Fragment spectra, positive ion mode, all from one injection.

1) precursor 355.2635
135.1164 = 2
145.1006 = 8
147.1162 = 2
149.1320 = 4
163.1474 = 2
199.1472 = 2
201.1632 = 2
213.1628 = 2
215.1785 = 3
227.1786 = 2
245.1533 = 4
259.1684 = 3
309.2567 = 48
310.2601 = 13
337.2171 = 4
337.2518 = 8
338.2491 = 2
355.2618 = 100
The ion is C24H35O2+. Class: Steroids and steroid derivatives. Confidence 1.00. RT 506 s.
Peak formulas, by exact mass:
- 355.2618: precursor
- 337.2518: C24H33O+ loss of H2O
- 309.2567: C23H33+ loss of CH2O2
- 259.1684: C17H23O2+ loss of C7H12
- 245.1533: C16H21O2+ loss of C8H14
- 227.1786: C17H23+ loss of C7H12O2
- 215.1785: C16H23+ loss of C8H12O2
- 213.1628: C16H21+ loss of C8H14O2
- 201.1632: C15H21+ loss of C9H14O2
- 199.1472: C15H19+ loss of C9H16O2
- 163.1474: C12H19+ loss of C12H16O2
- 149.1320: C11H17+
- 145.1006: C11H13+
- 135.1164: C10H15+

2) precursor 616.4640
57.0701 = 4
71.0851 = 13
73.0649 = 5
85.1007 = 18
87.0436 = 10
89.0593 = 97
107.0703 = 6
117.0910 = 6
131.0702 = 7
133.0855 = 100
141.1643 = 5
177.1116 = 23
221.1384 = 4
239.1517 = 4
Level 3: related to the [M+NH4]+ ion of Polidocanol, CCCCCCCCCCCCOCCOCCOCCOCCOCCOCCOCCOCCOCCO, with +O (+15.9949 Da). So [M+NH4]+ of C30H62O11. The link is tentative. RT 563 s.
Peak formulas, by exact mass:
- 221.1384: C10H21O5+
- 177.1116: C8H17O4+
- 133.0855: C6H13O3+
- 131.0702: C6H11O3+
- 117.0910: C6H13O2+
- 107.0703: C4H11O3+
- 89.0593: C4H9O2+
- 87.0436: C4H7O2+
- 85.1007: C6H13+
- 73.0649: C4H9O+
- 71.0851: C5H11+
- 57.0701: C4H9+

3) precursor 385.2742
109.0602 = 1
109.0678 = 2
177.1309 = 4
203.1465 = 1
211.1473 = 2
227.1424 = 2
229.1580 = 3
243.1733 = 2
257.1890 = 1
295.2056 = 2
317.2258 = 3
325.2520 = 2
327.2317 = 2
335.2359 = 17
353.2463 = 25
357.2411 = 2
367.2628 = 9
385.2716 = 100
The ion is C25H37O3+. Class: Steroids and steroid derivatives. Confidence 0.99. RT 560 s.
Peak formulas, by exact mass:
- 385.2716: precursor
- 367.2628: C25H35O2+ loss of H2O
- 357.2411: C23H33O3+ loss of C2H4
- 353.2463: C24H33O2+ loss of CH4O
- 335.2359: C24H31O+ loss of CH6O2
- 327.2317: C22H31O2+ loss of C3H6O
- 325.2520: C23H33O+ loss of C2H4O2
- 317.2258: C24H29+ loss of CH8O3
- 295.2056: C21H27O+ loss of C4H10O2
- 257.1890: C18H25O+ loss of C7H12O2
- 243.1733: C17H23O+ loss of C8H14O2
- 229.1580: C16H21O+ loss of C9H16O2
- 227.1424: C16H19O+ loss of C9H18O2
- 211.1473: C16H19+ loss of C9H18O3

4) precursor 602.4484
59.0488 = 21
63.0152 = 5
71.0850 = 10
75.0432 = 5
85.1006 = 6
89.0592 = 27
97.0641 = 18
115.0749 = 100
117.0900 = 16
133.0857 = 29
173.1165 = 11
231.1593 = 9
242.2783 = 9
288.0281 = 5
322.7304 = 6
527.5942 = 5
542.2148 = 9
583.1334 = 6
C29H64NO11+; most likely C29H60O11 as [M+NH4]+. No structure assigned. Class: Organooxygen compounds. Confidence 0.94. RT 537 s.
Peak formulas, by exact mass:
- 231.1593: C12H23O4+
- 173.1165: C9H17O3+
- 133.0857: C6H13O3+
- 117.0900: C6H13O2+
- 115.0749: C6H11O2+
- 97.0641: C6H9O+
- 89.0592: C4H9O2+
- 85.1006: C6H13+
- 75.0432: C3H7O2+
- 71.0850: C5H11+
- 59.0488: C3H7O+

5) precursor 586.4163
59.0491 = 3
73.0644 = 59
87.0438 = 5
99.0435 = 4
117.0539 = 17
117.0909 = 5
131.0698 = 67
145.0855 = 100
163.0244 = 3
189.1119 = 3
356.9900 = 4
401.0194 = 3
C28H60NO11+; most likely C28H56O11 as [M+NH4]+. No structure assigned. Confidence 0.96. RT 528 s.
Candidates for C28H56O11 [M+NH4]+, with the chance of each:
- CCCCCCCOCCOCCOCCOCCOCCOCCOCCOCCOCCC(=O)OCC: 30%
- something else: 70%
Peak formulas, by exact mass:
- 145.0855: C7H13O3+
- 131.0698: C6H11O3+
- 117.0909: C6H13O2+
- 117.0539: C5H9O3+
- 99.0435: C5H7O2+
- 87.0438: C4H7O2+
- 73.0644: C4H9O+

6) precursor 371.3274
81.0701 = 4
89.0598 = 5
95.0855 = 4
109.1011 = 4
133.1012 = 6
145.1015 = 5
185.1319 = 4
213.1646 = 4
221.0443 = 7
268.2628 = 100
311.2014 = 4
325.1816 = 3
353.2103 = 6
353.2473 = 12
The ion is C21H43N2O3+. Confidence 0.99. RT 516 s.
Peak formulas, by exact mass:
- 268.2628: C17H34NO+ loss of C4H9NO2
- 145.1015: C11H13+
- 133.1012: C10H13+
- 109.1011: C8H13+
- 95.0855: C7H11+

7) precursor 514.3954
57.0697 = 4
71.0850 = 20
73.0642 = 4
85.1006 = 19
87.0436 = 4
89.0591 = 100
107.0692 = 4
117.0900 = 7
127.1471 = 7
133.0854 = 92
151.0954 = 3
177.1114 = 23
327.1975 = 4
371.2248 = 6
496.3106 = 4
C25H56NO9+; most likely C25H52O9 as [M+NH4]+. No structure assigned. Class: Organooxygen compounds. Confidence 0.94. RT 544 s.
Candidates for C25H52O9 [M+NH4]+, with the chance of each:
- CCCCCCCCCOCCOCCOCCOCCOCCOCCOCCOCCO: 46%
- CC(C)CCCCCCOCCOCCOCCOCCOCCOCCOCCOCCO (in silico): 3%
- something else: 51%
Peak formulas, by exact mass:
- 177.1114: C8H17O4+
- 133.0854: C6H13O3+
- 127.1471: C9H19+
- 117.0900: C6H13O2+
- 89.0591: C4H9O2+
- 87.0436: C4H7O2+
- 85.1006: C6H13+
- 73.0642: C4H9O+
- 71.0850: C5H11+
- 57.0697: C4H9+

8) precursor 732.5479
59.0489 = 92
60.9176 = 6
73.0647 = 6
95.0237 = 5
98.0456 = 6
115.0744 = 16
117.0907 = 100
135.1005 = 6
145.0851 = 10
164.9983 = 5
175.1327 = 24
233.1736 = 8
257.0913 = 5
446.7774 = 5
Best structure, with high confidence: PPG (12), CC(O)COC(C)COC(C)COC(C)COC(C)COC(C)COC(C)COC(C)COC(C)COC(C)COC(C)COC(C)CO (C36H74O13, [M+NH4]+). Class: Organooxygen compounds. Confidence 0.92. RT 541 s.
Candidates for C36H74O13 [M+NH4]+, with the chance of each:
- PPG (12), CC(O)COC(C)COC(C)COC(C)COC(C)COC(C)COC(C)COC(C)COC(C)COC(C)COC(C)COC(C)CO: 92%
- something else: 8%
Peak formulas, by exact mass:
- 233.1736: C12H25O4+
- 175.1327: C9H19O3+
- 145.0851: C7H13O3+
- 135.1005: C6H15O3+
- 117.0907: C6H13O2+
- 115.0744: C6H11O2+
- 73.0647: C4H9O+
- 59.0489: C3H7O+

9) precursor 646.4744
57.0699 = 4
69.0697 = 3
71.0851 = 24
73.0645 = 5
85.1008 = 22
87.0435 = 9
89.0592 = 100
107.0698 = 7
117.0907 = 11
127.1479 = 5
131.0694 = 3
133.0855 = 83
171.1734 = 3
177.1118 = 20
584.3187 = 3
C31H68NO12+; most likely C31H64O12 as [M+NH4]+. No structure assigned. Class: Organooxygen compounds. Confidence 0.99. RT 542 s.
Candidates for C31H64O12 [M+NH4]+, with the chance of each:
- CCCCCCCCCOCCOCCOCCOCCOCCOCCOCCOCCOCCOCCOCCO: 45%
- something else: 55%
Peak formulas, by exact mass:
- 177.1118: C8H17O4+
- 133.0855: C6H13O3+
- 127.1479: C9H19+
- 117.0907: C6H13O2+
- 107.0698: C4H11O3+
- 89.0592: C4H9O2+
- 87.0435: C4H7O2+
- 85.1008: C6H13+
- 73.0645: C4H9O+
- 71.0851: C5H11+
- 57.0699: C4H9+

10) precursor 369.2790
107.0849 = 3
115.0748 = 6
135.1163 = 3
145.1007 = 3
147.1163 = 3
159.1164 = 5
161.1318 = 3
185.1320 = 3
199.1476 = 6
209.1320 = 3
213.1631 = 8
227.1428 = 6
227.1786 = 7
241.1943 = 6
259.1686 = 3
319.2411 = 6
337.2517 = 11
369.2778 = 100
The ion is C25H37O2+. Class: Steroids and steroid derivatives. Confidence 1.00. RT 530 s.
Peak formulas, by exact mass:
- 369.2778: precursor
- 337.2517: C24H33O+ loss of CH4O
- 319.2411: C24H31+ loss of CH6O2
- 259.1686: C17H23O2+ loss of C8H14
- 241.1943: C18H25+ loss of C7H12O2
- 227.1786: C17H23+ loss of C8H14O2
- 227.1428: C16H19O+ loss of C9H18O
- 213.1631: C16H21+ loss of C9H16O2
- 209.1320: C16H17+ loss of C9H20O2
- 199.1476: C15H19+ loss of C10H18O2
- 185.1320: C14H17+ loss of C11H20O2
- 161.1318: C12H17+
- 159.1164: C12H15+
- 147.1163: C11H15+
- 145.1007: C11H13+
- 135.1163: C10H15+
- 115.0748: C6H11O2+
- 107.0849: C8H11+

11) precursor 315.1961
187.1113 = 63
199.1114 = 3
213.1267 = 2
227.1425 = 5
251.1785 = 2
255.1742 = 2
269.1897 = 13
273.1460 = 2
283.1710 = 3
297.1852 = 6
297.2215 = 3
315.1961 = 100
Formula C20H26O3, ion [M+H]+. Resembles 1,4a-dimethyl-9-oxo-7-propan-2-yl-3,4,10,10a-tetrahydro-2H-phenanthrene-1-carboxylic acid (CC(C)c1ccc2c(c1)C(=O)CC1C(C)(C(=O)O)CCCC21C) but not peak for peak; possibly an isomer. Belongs to Lipids and lipid-like molecules / Prenol lipids. RT 550 s.
Peak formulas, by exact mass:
- 315.1961: precursor
- 269.1897: C19H25O+ loss of CH2O2
- 251.1785: C19H23+ loss of CH2O2 + H2O
- 227.1425: C16H19O+ loss of C4H8O2
- 213.1267: C15H17O+ loss of C5H10O2
- 199.1114: C14H15O+ loss of C6H12O2
- 187.1113: C13H15O+ loss of C7H12O2

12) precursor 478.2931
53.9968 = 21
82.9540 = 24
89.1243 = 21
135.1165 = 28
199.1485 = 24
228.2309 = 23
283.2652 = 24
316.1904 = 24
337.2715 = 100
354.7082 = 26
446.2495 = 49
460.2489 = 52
LPE 18:2, C23H44NO7P, [M+H]+; lysophosphatidylethanolamine by its class-specific fragments. RT 542 s.
Peak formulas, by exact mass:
- 228.2309: C14H30NO+
- 135.1165: C10H15+
- 53.9968: C2NO+

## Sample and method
Source given for the study: environmental samples
Acquired on: LTQ Orbitrap Elite
Preparation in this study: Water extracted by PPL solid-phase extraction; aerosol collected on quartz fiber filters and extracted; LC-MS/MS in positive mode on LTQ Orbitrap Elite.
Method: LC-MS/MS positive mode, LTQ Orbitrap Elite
Latitude and longitude as deposited: 32.55 N, 117.08 W
Material: seawater or river water
Setting: river water (Tijuana River)
Extract: PPL solid-phase extraction
Site: Tijuana River
Title: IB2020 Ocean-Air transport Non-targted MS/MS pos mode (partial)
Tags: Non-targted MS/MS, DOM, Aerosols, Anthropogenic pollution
